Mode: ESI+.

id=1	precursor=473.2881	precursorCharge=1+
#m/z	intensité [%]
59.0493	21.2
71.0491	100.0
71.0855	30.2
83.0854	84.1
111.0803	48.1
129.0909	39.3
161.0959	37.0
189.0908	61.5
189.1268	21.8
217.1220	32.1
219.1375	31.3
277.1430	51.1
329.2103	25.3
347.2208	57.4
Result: The ion is C28H41O6+. Confidence 0.95. RT = 315 s.
Peak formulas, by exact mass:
  347.2208: C21H31O4+
  329.2103: C21H29O3+
  277.1430: C16H21O4+
  219.1375: C14H19O2+
  217.1220: C14H17O2+
  189.1268: C13H17O+
  189.0908: C12H13O2+
  161.0959: C11H13O+
  129.0909: C7H13O2+
  111.0803: C7H11O+
  83.0854: C6H11+
  71.0855: C5H11+
  71.0491: C4H7O+
  59.0493: C3H7O+

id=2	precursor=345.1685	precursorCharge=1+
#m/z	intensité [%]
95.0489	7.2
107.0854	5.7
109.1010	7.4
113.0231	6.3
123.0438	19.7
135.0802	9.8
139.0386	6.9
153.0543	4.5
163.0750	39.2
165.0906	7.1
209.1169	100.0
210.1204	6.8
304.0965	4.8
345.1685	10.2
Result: The ion is C20H25O5+. Confidence 1.00. RT = 315 s.
Peak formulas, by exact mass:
  345.1685: precursor
  209.1169: C12H17O3+
  165.0906: C10H13O2+
  163.0750: C10H11O2+
  153.0543: C8H9O3+
  139.0386: C7H7O3+
  135.0802: C9H11O+
  123.0438: C7H7O2+
  113.0231: C5H5O3+
  109.1010: C8H13+
  107.0854: C8H11+
  95.0489: C6H7O+

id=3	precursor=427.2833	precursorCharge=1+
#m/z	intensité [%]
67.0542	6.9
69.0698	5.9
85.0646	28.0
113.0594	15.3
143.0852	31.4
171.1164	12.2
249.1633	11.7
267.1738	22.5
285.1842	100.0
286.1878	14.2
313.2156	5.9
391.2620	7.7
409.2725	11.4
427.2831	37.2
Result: The ion is C27H39O4+. Confidence 1.00. RT = 301 s.
Peak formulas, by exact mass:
  427.2831: precursor
  409.2725: C27H37O3+ (H2O lost)
  391.2620: C27H35O2+ (2 H2O lost)
  313.2156: C21H29O2+
  285.1842: C19H25O2+
  267.1738: C19H23O+
  249.1633: C19H21+
  171.1164: C13H15+
  143.0852: C11H11+
  113.0594: C6H9O2+
  85.0646: C5H9O+
  69.0698: C5H9+
  67.0542: C5H7+

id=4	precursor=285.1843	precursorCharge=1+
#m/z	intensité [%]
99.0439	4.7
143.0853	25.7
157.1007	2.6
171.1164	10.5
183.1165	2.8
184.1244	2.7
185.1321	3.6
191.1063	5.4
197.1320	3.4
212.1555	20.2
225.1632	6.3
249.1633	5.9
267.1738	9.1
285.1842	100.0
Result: The ion is C19H25O2+. Confidence 0.96. May be an in-source fragment of scan 3. RT = 303 s.
Peak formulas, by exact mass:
  285.1842: precursor
  267.1738: C19H23O+ (H2O lost)
  249.1633: C19H21+ (2 H2O lost)
  225.1632: C17H21+ (C2H4O2 lost)
  212.1555: C16H20+•
  197.1320: C15H17+ (C4H8O2 lost)
  191.1063: C12H15O2+ (C7H10 lost)
  185.1321: C14H17+
  184.1244: C14H16+•
  183.1165: C14H15+
  171.1164: C13H15+
  157.1007: C12H13+
  143.0853: C11H11+
  99.0439: C5H7O2+

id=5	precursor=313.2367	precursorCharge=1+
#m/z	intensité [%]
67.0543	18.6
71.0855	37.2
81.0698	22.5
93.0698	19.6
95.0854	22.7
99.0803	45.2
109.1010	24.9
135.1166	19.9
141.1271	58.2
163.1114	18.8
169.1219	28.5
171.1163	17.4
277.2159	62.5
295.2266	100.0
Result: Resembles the [M+H]+ spectrum of FA 18:2;O (m/z 297.2424); the precursor differs by +O. Ion C18H33O4+, neutral C18H32O4. The formula is firmer than the structure. RT = 302 s.
Peak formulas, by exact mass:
  295.2266: C18H31O3+ (H2O lost)
  277.2159: C18H29O2+ (2 H2O lost)
  169.1219: C10H17O2+
  163.1114: C11H15O+
  135.1166: C10H15+
  109.1010: C8H13+
  99.0803: C6H11O+
  95.0854: C7H11+
  93.0698: C7H9+
  81.0698: C6H9+
  71.0855: C5H11+
  67.0543: C5H7+

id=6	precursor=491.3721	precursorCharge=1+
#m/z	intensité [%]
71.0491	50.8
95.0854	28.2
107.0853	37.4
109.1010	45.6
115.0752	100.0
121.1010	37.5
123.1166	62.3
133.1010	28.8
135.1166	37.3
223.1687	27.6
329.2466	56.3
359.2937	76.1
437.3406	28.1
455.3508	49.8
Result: The ion is C30H51O5+. Confidence 1.00. RT = 298 s.
Peak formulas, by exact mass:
  455.3508: C30H47O3+ (2 H2O lost)
  437.3406: C30H45O2+ (3 H2O lost)
  359.2937: C24H39O2+
  329.2466: C22H33O2+
  223.1687: C14H23O2+
  135.1166: C10H15+
  133.1010: C10H13+
  123.1166: C9H15+
  115.0752: C6H11O2+
  109.1010: C8H13+
  107.0853: C8H11+
  95.0854: C7H11+
  71.0491: C4H7O+

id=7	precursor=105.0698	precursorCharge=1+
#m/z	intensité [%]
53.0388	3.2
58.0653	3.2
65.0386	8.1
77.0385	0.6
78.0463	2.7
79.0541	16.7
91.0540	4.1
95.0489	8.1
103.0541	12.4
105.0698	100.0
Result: The ion is C8H9+. Confidence 1.00. RT = 280 s.
Peak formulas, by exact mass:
  105.0698: precursor
  91.0540: C7H7+ (CH2 lost)
  79.0541: C6H7+ (C2H2 lost)
  78.0463: C6H6+•
  65.0386: C5H5+ (C3H4 lost)
  53.0388: C4H5+ (C4H4 lost)

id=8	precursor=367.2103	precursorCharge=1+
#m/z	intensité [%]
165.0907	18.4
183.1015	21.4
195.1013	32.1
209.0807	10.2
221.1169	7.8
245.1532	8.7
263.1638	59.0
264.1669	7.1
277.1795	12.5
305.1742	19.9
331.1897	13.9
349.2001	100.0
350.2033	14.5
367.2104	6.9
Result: The ion is C20H31O6+. Confidence 0.97. RT = 316 s.
Peak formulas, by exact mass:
  367.2104: precursor
  349.2001: C20H29O5+ (H2O lost)
  331.1897: C20H27O4+ (2 H2O lost)
  305.1742: C18H25O4+ (C2H6O2 lost)
  277.1795: C17H25O3+ (C3H6O3 lost)
  263.1638: C16H23O3+
  245.1532: C16H21O2+
  221.1169: C13H17O3+
  209.0807: C11H13O4+
  195.1013: C11H15O3+
  183.1015: C10H15O3+
  165.0907: C10H13O2+

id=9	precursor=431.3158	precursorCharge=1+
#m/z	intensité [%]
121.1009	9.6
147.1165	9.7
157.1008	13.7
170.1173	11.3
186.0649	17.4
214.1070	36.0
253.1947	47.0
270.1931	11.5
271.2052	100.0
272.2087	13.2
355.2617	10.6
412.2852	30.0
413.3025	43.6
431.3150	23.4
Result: Likely formula C27H42O4 ([M+H]+, ion C27H43O4+). Class: Steroids and steroid derivatives. Confidence 0.95. RT = 306 s.
Peak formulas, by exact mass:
  431.3150: precursor
  355.2617: C24H35O2+ (C3H8O2 lost)
  271.2052: C19H27O+
  253.1947: C19H25+
  157.1008: C12H13+
  147.1165: C11H15+

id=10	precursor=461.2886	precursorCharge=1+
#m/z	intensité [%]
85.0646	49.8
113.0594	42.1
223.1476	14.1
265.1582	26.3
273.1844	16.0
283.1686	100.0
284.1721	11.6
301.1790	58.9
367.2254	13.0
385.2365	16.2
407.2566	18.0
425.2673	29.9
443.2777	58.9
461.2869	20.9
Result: The ion is C27H41O6+. Confidence 1.00. RT = 290 s.
Peak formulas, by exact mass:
  461.2869: precursor
  443.2777: C27H39O5+ (H2O lost)
  425.2673: C27H37O4+ (2 H2O lost)
  407.2566: C27H35O3+ (3 H2O lost)
  385.2365: C24H33O4+ (C3H8O2 lost)
  367.2254: C24H31O3+ (C3H10O3 lost)
  301.1790: C19H25O3+
  283.1686: C19H23O2+
  273.1844: C18H25O2+
  223.1476: C17H19+
  113.0594: C6H9O2+
  85.0646: C5H9O+

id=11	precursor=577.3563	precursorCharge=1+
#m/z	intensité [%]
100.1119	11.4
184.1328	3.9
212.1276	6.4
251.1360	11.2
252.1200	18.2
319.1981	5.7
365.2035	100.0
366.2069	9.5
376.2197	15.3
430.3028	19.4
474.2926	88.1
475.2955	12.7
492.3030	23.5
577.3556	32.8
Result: Likely formula C28H50N4O7 ([M+Na]+, ion C28H50N4NaO7+). Confidence 0.94. RT = 291 s.
Peak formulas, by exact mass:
  577.3556: precursor
  492.3030: C24H43N3NaO6+ (C4H7NO lost)
  474.2926: C24H41N3NaO5+
  430.3028: C23H41N3NaO3+
  376.2197: C18H31N3NaO4+
  252.1200: C11H19NNaO4+
  251.1360: C11H20N2NaO3+
  212.1276: C11H18NO3+
  100.1119: C6H14N+

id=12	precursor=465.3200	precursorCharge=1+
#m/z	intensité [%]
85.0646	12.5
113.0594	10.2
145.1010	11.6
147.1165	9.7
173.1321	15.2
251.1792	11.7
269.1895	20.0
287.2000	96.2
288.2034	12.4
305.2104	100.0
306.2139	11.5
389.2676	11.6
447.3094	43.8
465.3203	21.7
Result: The ion is C27H45O6+. Confidence 1.00. RT = 311 s.
Peak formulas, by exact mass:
  465.3203: precursor
  447.3094: C27H43O5+ (H2O lost)
  389.2676: C24H37O4+ (C3H8O2 lost)
  305.2104: C19H29O3+
  287.2000: C19H27O2+
  251.1792: C19H23+
  173.1321: C13H17+
  147.1165: C11H15+
  145.1010: C11H13+
  113.0594: C6H9O2+
  85.0646: C5H9O+

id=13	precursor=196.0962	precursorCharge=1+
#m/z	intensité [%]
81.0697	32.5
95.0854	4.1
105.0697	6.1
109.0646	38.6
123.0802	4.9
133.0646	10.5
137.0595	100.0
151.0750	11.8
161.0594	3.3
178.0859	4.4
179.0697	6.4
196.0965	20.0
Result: The ion is C10H14NO3+. Confidence 1.00. RT = 301 s.
Peak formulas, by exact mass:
  196.0965: precursor
  179.0697: C10H11O3+ (NH3 lost)
  178.0859: C10H12NO2+ (H2O lost)
  151.0750: C9H11O2+ (CH3NO lost)
  137.0595: C8H9O2+ (C2H5NO lost)
  133.0646: C9H9O+ (CH5NO2 lost)
  123.0802: C8H11O+ (C2H3NO2 lost)
  109.0646: C7H9O+ (C3H5NO2 lost)
  105.0697: C8H9+ (C2H5NO3 lost)
  95.0854: C7H11+
  81.0697: C6H9+

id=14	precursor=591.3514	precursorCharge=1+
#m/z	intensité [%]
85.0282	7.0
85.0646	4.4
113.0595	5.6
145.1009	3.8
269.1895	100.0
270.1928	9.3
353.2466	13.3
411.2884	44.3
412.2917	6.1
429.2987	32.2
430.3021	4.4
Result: Likely formula C33H50O9 ([M+H]+, ion C33H51O9+). Class: Steroids and steroid derivatives. Confidence 0.97. RT = 316 s.
Peak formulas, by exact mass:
  429.2987: C27H41O4+
  411.2884: C27H39O3+
  353.2466: C24H33O2+
  269.1895: C19H25O+
  113.0595: C6H9O2+
  85.0646: C5H9O+
  85.0282: C4H5O2+

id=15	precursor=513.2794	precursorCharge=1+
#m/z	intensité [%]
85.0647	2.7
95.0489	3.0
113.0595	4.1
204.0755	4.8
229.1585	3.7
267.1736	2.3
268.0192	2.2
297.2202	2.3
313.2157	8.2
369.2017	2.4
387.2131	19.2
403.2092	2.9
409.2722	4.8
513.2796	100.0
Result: Likely formula C28H42O7 ([M+Na]+, ion C28H42NaO7+). Confidence 0.92. RT = 302 s.
Peak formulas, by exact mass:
  513.2796: precursor
  409.2722: C27H37O3+
  403.2092: C21H32NaO6+
  387.2131: C21H32NaO5+
  369.2017: C21H30NaO4+
  313.2157: C21H29O2+
  297.2202: C21H29O+
  267.1736: C19H23O+
  229.1585: C16H21O+
  204.0755: C10H13NaO3+•
  113.0595: C6H9O2+
  95.0489: C6H7O+
  85.0647: C5H9O+

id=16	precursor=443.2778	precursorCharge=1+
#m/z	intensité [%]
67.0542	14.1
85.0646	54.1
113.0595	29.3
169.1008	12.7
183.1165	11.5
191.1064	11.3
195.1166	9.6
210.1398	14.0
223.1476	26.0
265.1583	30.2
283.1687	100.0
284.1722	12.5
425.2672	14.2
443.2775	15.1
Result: The ion is C27H39O5+. Class: Steroids and steroid derivatives. Confidence 1.00. Co-elutes with scan 10, which gives this ion as a fragment: possibly formed in the source. RT = 290 s.
Peak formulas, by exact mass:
  443.2775: precursor
  425.2672: C27H37O4+ (H2O lost)
  283.1687: C19H23O2+
  265.1583: C19H21O+
  223.1476: C17H19+
  210.1398: C16H18+•
  195.1166: C15H15+
  191.1064: C12H15O2+
  183.1165: C14H15+
  169.1008: C13H13+
  113.0595: C6H9O2+
  85.0646: C5H9O+
  67.0542: C5H7+

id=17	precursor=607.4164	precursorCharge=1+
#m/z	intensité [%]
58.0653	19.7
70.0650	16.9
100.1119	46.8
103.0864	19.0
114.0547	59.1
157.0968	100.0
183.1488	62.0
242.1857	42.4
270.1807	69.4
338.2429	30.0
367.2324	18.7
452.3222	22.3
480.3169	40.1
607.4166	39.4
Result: Likely formula C31H54N6O6 ([M+H]+, ion C31H55N6O6+). Confidence 0.99. RT = 315 s.
Peak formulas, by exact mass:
  607.4166: precursor
  480.3169: C24H42N5O5+
  452.3222: C23H42N5O4+
  367.2324: C18H31N4O4+
  338.2429: C18H32N3O3+
  270.1807: C13H24N3O3+
  242.1857: C12H24N3O2+
  183.1488: C10H19N2O+
  157.0968: C7H13N2O2+
  114.0547: C5H8NO2+
  103.0864: C4H11N2O+
  100.1119: C6H14N+
  70.0650: C4H8N+
  58.0653: C3H8N+

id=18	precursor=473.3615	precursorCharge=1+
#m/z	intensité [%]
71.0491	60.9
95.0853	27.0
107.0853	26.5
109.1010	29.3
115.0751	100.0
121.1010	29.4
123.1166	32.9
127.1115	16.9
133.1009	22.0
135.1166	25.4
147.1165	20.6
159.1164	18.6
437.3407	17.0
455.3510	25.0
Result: The ion is C30H49O4+. Confidence 1.00. RT = 298 s.
Peak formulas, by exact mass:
  455.3510: C30H47O3+ (H2O lost)
  437.3407: C30H45O2+ (2 H2O lost)
  159.1164: C12H15+
  147.1165: C11H15+
  135.1166: C10H15+
  133.1009: C10H13+
  127.1115: C8H15O+
  123.1166: C9H15+
  115.0751: C6H11O2+
  109.1010: C8H13+
  107.0853: C8H11+
  95.0853: C7H11+
  71.0491: C4H7O+

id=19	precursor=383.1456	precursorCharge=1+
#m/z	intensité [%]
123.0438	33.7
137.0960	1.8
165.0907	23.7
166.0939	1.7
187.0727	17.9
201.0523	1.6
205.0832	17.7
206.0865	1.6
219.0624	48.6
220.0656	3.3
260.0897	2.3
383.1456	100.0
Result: Likely formula C20H24O6 ([M+Na]+, ion C20H24NaO6+). Confidence 0.95. RT = 312 s.
Peak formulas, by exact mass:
  383.1456: precursor
  219.0624: C10H12NaO4+
  205.0832: C10H14NaO3+
  187.0727: C10H12NaO2+
  165.0907: C10H13O2+
  123.0438: C7H7O2+

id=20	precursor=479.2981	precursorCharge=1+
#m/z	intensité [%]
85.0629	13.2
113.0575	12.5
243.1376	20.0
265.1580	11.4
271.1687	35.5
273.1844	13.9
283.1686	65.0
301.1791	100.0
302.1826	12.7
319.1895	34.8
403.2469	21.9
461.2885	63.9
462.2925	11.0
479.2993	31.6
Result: Likely formula C27H42O7 ([M+H]+, ion C27H43O7+). Class: Steroids and steroid derivatives. Confidence 0.95. RT = 301 s.
Peak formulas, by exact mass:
  479.2993: precursor
  461.2885: C27H41O6+ (H2O lost)
  403.2469: C24H35O5+ (C3H8O2 lost)
  319.1895: C19H27O4+
  301.1791: C19H25O3+
  273.1844: C18H25O2+
  271.1687: C18H23O2+
  243.1376: C16H19O2+

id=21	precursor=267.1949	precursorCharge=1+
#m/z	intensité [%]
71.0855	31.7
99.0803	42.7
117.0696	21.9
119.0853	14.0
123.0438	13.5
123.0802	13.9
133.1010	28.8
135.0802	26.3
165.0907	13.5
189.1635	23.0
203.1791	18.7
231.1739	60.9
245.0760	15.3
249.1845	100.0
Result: Likely formula C16H26O3 ([M+H]+, ion C16H27O3+). Confidence 0.80. RT = 279 s.
Peak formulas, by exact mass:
  249.1845: C16H25O2+ (H2O lost)
  231.1739: C16H23O+ (2 H2O lost)
  203.1791: C15H23+ (CH2O2 + H2O lost)
  189.1635: C14H21+ (C2H6O3 lost)
  165.0907: C10H13O2+
  135.0802: C9H11O+
  133.1010: C10H13+
  123.0802: C8H11O+
  123.0438: C7H7O2+
  119.0853: C9H11+
  117.0696: C9H9+
  99.0803: C6H11O+
  71.0855: C5H11+

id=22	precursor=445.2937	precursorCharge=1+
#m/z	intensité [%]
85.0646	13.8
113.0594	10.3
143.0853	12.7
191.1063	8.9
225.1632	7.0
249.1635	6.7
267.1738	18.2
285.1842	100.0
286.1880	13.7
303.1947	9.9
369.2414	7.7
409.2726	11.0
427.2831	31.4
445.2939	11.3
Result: The ion is C27H41O5+. Confidence 1.00. RT = 302 s.
Peak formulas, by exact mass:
  445.2939: precursor
  427.2831: C27H39O4+ (H2O lost)
  409.2726: C27H37O3+ (2 H2O lost)
  369.2414: C24H33O3+ (C3H8O2 lost)
  303.1947: C19H27O3+
  285.1842: C19H25O2+
  267.1738: C19H23O+
  225.1632: C17H21+
  191.1063: C12H15O2+
  143.0853: C11H11+
  113.0594: C6H9O2+
  85.0646: C5H9O+

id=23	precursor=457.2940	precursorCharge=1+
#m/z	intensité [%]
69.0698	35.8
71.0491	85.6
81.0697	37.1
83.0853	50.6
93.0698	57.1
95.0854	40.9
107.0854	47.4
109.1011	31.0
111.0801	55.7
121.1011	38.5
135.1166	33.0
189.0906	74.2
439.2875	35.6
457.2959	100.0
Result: The ion is C28H41O5+. Confidence 1.00. RT = 308 s.
Peak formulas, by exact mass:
  457.2959: precursor
  189.0906: C12H13O2+
  135.1166: C10H15+
  111.0801: C7H11O+
  109.1011: C8H13+
  107.0854: C8H11+
  95.0854: C7H11+
  93.0698: C7H9+
  83.0853: C6H11+
  81.0697: C6H9+
  71.0491: C4H7O+
  69.0698: C5H9+

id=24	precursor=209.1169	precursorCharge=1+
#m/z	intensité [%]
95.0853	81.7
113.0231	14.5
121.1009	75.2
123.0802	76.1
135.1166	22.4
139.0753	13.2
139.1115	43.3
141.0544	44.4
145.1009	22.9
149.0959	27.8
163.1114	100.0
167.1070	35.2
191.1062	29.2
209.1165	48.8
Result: The ion is C12H17O3+. Confidence 1.00. RT = 282 s.
Peak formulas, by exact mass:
  209.1165: precursor
  191.1062: C12H15O2+ (H2O lost)
  167.1070: C10H15O2+ (C2H2O lost)
  163.1114: C11H15O+ (CH2O2 lost)
  149.0959: C10H13O+ (C2H4O2 lost)
  145.1009: C11H13+ (CH2O2 + H2O lost)
  141.0544: C7H9O3+ (C5H8 lost)
  139.1115: C9H15O+ (C3H2O2 lost)
  139.0753: C8H11O2+ (C4H6O lost)
  135.1166: C10H15+ (C2H2O3 lost)
  123.0802: C8H11O+ (C4H6O2 lost)
  113.0231: C5H5O3+ (C7H12 lost)
  95.0853: C7H11+

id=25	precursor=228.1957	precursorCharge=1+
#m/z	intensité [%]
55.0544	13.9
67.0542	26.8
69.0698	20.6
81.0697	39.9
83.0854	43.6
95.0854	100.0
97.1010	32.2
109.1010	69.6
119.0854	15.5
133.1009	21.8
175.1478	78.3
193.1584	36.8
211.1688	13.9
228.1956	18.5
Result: The ion is C13H26NO2+. Class: Fatty Acyls. Confidence 1.00. RT = 299 s.
Peak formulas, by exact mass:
  228.1956: precursor
  211.1688: C13H23O2+ (NH3 lost)
  193.1584: C13H21O+ (H2O + NH3 lost)
  175.1478: C13H19+ (2 H2O + NH3 lost)
  133.1009: C10H13+ (C3H13NO2 lost)
  119.0854: C9H11+
  109.1010: C8H13+
  97.1010: C7H13+
  95.0854: C7H11+
  83.0854: C6H11+
  81.0697: C6H9+
  69.0698: C5H9+
  67.0542: C5H7+
  55.0544: C4H7+

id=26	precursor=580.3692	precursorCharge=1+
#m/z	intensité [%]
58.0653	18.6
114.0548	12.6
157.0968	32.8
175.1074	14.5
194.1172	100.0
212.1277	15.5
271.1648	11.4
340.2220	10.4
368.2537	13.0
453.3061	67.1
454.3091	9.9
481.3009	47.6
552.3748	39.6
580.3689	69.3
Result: [M+H]+, C29H49N5O7, CCC(C)C1NC(=O)C2CCCN2C(=O)C(CC(C)C)OC(=O)CCNC(=O)C(C)N(C)C(=O)C(C(C)C)NC1=O, 3-L-Valinedestruxin B [level 2] No standard was run, so an isomer is possible. RT = 311 s.
Peak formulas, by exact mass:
  580.3689: precursor
  552.3748: C28H50N5O6+ (CO lost)
  481.3009: C24H41N4O6+ (C5H9NO lost)
  453.3061: C23H41N4O5+
  368.2537: C19H34N3O4+
  340.2220: C17H30N3O4+
  271.1648: C13H23N2O4+
  212.1277: C11H18NO3+
  194.1172: C11H16NO2+
  175.1074: C7H15N2O3+
  157.0968: C7H13N2O2+
  114.0548: C5H8NO2+
  58.0653: C3H8N+

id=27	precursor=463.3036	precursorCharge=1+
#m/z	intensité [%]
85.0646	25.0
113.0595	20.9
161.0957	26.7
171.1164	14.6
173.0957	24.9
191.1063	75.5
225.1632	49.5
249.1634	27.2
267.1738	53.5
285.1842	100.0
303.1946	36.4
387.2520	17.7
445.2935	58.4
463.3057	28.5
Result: The ion is C27H43O6+. Confidence 1.00. RT = 300 s.
Peak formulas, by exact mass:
  463.3057: precursor
  445.2935: C27H41O5+ (H2O lost)
  387.2520: C24H35O4+ (C3H8O2 lost)
  303.1946: C19H27O3+
  285.1842: C19H25O2+
  249.1634: C19H21+
  225.1632: C17H21+
  191.1063: C12H15O2+
  173.0957: C12H13O+
  171.1164: C13H15+
  161.0957: C11H13O+
  113.0595: C6H9O2+
  85.0646: C5H9O+

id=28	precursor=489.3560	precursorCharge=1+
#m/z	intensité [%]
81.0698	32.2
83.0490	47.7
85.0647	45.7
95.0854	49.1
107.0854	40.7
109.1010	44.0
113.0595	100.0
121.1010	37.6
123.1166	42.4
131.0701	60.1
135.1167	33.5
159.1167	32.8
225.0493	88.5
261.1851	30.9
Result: The ion is C30H49O5+. Confidence 1.00. RT = 281 s.
Peak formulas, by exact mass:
  261.1851: C17H25O2+
  159.1167: C12H15+
  135.1167: C10H15+
  131.0701: C6H11O3+
  123.1166: C9H15+
  113.0595: C6H9O2+
  109.1010: C8H13+
  107.0854: C8H11+
  95.0854: C7H11+
  85.0647: C5H9O+
  83.0490: C5H7O+
  81.0698: C6H9+

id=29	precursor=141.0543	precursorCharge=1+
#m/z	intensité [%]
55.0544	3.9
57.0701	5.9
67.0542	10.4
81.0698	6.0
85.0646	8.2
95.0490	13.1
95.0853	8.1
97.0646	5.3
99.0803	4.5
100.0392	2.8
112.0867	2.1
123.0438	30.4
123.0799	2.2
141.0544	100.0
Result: The ion is C7H9O3+. Confidence 1.00. Possibly an in-source product of scan 24. RT = 284 s.
Peak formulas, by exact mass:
  141.0544: precursor
  123.0438: C7H7O2+ (H2O lost)
  97.0646: C6H9O+ (CO2 lost)
  95.0490: C6H7O+ (CH2O2 lost)
  85.0646: C5H9O+ (C2O2 lost)
  67.0542: C5H7+ (C2H2O3 lost)
  57.0701: C4H9+ (C3O3 lost)
  55.0544: C4H7+ (C3H2O3 lost)

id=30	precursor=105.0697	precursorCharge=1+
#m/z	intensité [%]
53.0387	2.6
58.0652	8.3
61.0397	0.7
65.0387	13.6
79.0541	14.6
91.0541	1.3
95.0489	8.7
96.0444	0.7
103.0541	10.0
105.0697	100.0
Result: The ion is C8H9+. Confidence 0.97. RT = 300 s.
Peak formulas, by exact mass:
  105.0697: precursor
  91.0541: C7H7+ (CH2 lost)
  79.0541: C6H7+ (C2H2 lost)
  65.0387: C5H5+ (C3H4 lost)
  53.0387: C4H5+ (C4H4 lost)
Chance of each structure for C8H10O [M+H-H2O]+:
  2-Phenylethanol, OCCc1ccccc1, p=0.31
  1-Phenylethanol, CC(O)c1ccccc1, p=0.07
  4-Ethylphenol, CCc1ccc(O)cc1, p=0.06
  not listed, p=0.56

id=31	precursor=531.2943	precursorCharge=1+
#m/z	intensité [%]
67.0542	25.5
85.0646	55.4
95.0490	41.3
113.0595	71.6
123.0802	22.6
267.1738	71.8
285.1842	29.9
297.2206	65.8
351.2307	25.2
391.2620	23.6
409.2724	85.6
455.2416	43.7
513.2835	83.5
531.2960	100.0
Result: The ion is C30H43O8+. Confidence 0.98. RT = 303 s.
Peak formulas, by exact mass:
  531.2960: precursor
  513.2835: C30H41O7+ (H2O lost)
  455.2416: C27H35O6+ (C3H8O2 lost)
  409.2724: C27H37O3+
  391.2620: C27H35O2+
  351.2307: C24H31O2+
  297.2206: C21H29O+
  285.1842: C19H25O2+
  267.1738: C19H23O+
  123.0802: C8H11O+
  113.0595: C6H9O2+
  95.0490: C6H7O+
  85.0646: C5H9O+
  67.0542: C5H7+

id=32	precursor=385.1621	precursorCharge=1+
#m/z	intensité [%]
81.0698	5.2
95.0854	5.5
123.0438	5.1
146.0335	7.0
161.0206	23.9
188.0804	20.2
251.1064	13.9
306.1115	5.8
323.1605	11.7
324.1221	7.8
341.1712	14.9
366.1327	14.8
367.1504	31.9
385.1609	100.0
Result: Likely formula C20H26O6 ([M+Na]+, ion C20H26NaO6+). Confidence 0.96. RT = 304 s.
Peak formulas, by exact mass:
  385.1609: precursor
  367.1504: C20H24NaO5+ (H2O lost)
  341.1712: C19H26NaO4+ (CO2 lost)
  323.1605: C19H24NaO3+ (CH2O3 lost)
  251.1064: C17H15O2+
  188.0804: C10H13NaO2+•
  161.0206: C7H6NaO3+
  146.0335: C7H7NaO2+•
  123.0438: C7H7O2+
  95.0854: C7H11+
  81.0698: C6H9+

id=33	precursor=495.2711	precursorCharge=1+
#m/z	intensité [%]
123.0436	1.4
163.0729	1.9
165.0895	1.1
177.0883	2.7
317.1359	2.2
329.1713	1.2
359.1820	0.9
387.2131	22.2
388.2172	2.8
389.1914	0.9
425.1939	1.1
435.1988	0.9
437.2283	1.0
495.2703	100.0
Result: Likely formula C28H40O6 ([M+Na]+, ion C28H40NaO6+). Confidence 0.94. RT = 316 s.
Peak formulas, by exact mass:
  495.2703: precursor
  437.2283: C25H34NaO5+ (C3H6O lost)
  425.1939: C23H30NaO6+ (C5H10 lost)
  387.2131: C21H32NaO5+
  359.1820: C19H28NaO5+
  329.1713: C18H26NaO4+
  317.1359: C16H22NaO5+
  177.0883: C9H14NaO2+
  163.0729: C8H12NaO2+
  123.0436: C7H7O2+

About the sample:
Organism: Alternaria
MS platform: Q Exactive
Time: 3 weeks
Extract: ethyl acetate
Material: fungal culture extract
Method: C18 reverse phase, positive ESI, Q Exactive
Title: Chemical and Genetic Fungal Diversity
